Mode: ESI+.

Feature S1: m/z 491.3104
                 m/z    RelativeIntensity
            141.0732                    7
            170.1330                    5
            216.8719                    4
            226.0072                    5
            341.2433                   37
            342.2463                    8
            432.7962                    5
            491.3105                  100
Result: Unknown. Elutes at 490 s.

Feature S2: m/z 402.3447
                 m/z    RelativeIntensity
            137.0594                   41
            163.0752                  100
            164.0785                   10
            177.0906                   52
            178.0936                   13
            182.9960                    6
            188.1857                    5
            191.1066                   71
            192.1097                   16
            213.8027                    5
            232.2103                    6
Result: No annotation. Elutes at 497 s.

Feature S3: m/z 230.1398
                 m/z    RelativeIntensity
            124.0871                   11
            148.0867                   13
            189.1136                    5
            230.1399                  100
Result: The ion is C12H16N5+. Elutes at 502 s.
Fragment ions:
  124.0871 C6H10N3+ loss of C6H6N2
  148.0867 C8H10N3+ loss of C4H6N2
  189.1136 C10H13N4+ loss of C2H3N
  230.1399 precursor

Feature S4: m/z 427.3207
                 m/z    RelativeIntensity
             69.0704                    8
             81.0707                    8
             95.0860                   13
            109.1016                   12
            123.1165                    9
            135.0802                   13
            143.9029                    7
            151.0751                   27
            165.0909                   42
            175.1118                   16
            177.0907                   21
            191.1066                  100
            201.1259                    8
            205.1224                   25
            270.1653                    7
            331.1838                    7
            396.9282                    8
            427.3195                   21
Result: The ion is C28H43O3+. Elutes at 488 s.
Ranked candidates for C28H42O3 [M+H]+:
  0.04 CC(C)=CCCC(C)=CCCC(C)=CCCC1(C)CCc2c(C)c(OO)cc(C)c2O1
  0.03 CC(C)=CCCC(C)=CCCC(C)=CCCC1(C)CCc2cc(OO)c(C)c(C)c2O1
  0.03 13'-Hydroxy-gamma-tocotrienol, CC(=CCCC(C)=CCCC(C)=CCCC1(C)CCc2cc(O)c(C)c(C)c2O1)CO
  0.90 none of these
Fragment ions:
  69.0704 C5H9+
  81.0707 C6H9+
  95.0860 C7H11+
  109.1016 C8H13+
  123.1165 C9H15+
  135.0802 C9H11O+
  151.0751 C9H11O2+
  165.0909 C10H13O2+
  175.1118 C12H15O+
  177.0907 C11H13O2+
  191.1066 C12H15O2+
  205.1224 C13H17O2+
  427.3195 precursor

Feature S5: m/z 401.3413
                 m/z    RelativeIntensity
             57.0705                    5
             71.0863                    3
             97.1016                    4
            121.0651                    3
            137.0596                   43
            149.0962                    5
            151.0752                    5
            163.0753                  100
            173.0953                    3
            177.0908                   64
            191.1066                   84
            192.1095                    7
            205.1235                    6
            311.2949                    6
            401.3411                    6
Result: The ion is C27H45O2+. Elutes at 497 s.
Fragment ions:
  57.0705 C4H9+
  137.0596 C8H9O2+
  149.0962 C10H13O+
  151.0752 C9H11O2+
  163.0753 C10H11O2+
  177.0908 C11H13O2+
  191.1066 C12H15O2+
  205.1235 C13H17O2+ loss of C14H28
  311.2949 C20H39O2+ loss of C7H6
  401.3411 precursor

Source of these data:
Organism or sample type: Rattus norvegicus
Instrument: Q Exactive
Preparation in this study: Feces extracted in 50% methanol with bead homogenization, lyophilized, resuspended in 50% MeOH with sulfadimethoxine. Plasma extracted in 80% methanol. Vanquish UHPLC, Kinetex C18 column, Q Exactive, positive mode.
Latitude and longitude as deposited: 42.06 N, 87.67 W
Treatment: control diet
Method: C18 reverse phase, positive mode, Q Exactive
Sleep: sleep deprivation
Material: feces
Extract: methanol-water methanol-water (1:1)
Strain: Sprague Dawley
Time: time point 4
Dataset: ONR Primary - Stool and Plasma
